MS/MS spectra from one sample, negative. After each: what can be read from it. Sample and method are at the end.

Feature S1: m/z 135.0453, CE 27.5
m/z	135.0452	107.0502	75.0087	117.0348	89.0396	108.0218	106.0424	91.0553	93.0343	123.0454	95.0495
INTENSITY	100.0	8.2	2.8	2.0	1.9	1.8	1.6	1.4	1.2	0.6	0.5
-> Composition C8H7O2-; not identified further.
Fragment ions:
89.0396 = C7H5- loss of CH2O2
91.0553 = C7H7- loss of CO2
93.0343 = C6H5O- loss of C2H2O
106.0424 = C7H6O-•
107.0502 = C7H7O- loss of CO
108.0218 = C6H4O2-•
117.0348 = C8H5O- loss of H2O
135.0452 = C8H7O2- precursor

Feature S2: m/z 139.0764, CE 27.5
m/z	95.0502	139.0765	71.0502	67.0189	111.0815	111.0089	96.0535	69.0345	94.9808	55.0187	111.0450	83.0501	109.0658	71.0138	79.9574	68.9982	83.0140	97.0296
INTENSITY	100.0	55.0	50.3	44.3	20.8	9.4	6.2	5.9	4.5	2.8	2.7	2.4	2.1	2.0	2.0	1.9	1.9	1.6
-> Composition C8H11O2-; not identified further.
Fragment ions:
67.0189 = C4H3O- loss of C4H8O
69.0345 = C4H5O- loss of C4H6O
71.0502 = C4H7O- loss of C4H4O
95.0502 = C6H7O- loss of C2H4O
111.0815 = C7H11O- loss of CO
139.0765 = C8H11O2- precursor

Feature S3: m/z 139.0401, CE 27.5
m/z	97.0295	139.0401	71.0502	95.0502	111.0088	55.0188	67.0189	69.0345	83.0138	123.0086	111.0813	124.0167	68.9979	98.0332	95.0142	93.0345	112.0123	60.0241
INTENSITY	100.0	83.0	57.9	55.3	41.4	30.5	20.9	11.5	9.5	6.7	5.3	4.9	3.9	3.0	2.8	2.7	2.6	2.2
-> Composition C7H7O3-; not identified further.
Fragment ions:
55.0188 = C3H3O- loss of C4H4O2
67.0189 = C4H3O- loss of C3H4O2
69.0345 = C4H5O- loss of C3H2O2
83.0138 = C4H3O2- loss of C3H4O
95.0502 = C6H7O- loss of CO2
97.0295 = C5H5O2- loss of C2H2O
111.0088 = C5H3O3- loss of C2H4
139.0401 = C7H7O3- precursor

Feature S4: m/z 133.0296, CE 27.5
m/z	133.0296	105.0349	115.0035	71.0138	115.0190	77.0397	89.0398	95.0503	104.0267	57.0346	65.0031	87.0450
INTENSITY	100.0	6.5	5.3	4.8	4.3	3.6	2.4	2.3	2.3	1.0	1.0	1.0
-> Ion C8H5O2-, likely [M-H]- of C8H6O2; structure open.
Ranked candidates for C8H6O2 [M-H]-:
2-hydroxybicyclo[4.2.0]octa-1(6),2,4-trien-7-one, O=C1Cc2c(O)cccc21, p=7%
Benzofuran-5-ol, Oc1ccc2occc2c1, p=4%
none of these, p=89%
Fragment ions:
65.0031 = C4HO- loss of C4H4O
77.0397 = C6H5- loss of C2O2
89.0398 = C7H5- loss of CO2
104.0267 = C7H4O-•
105.0349 = C7H5O- loss of CO
133.0296 = C8H5O2- precursor

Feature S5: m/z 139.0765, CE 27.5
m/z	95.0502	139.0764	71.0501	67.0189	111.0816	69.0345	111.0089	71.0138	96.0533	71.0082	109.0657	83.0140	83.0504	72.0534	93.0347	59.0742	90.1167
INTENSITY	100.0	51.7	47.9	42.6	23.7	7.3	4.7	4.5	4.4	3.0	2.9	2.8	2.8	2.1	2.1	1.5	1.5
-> Composition C8H11O2-; not identified further.
Fragment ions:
67.0189 = C4H3O- loss of C4H8O
69.0345 = C4H5O- loss of C4H6O
71.0138 = C3H3O2- loss of C5H8
71.0501 = C4H7O- loss of C4H4O
95.0502 = C6H7O- loss of C2H4O
111.0816 = C7H11O- loss of CO
139.0764 = C8H11O2- precursor

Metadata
Species named by the depositors: Nyssa sinensis
Instrument: Q Exactive
Study: Reference metabolome of Nyssa sinensis, several tissues, redundant spectra removed
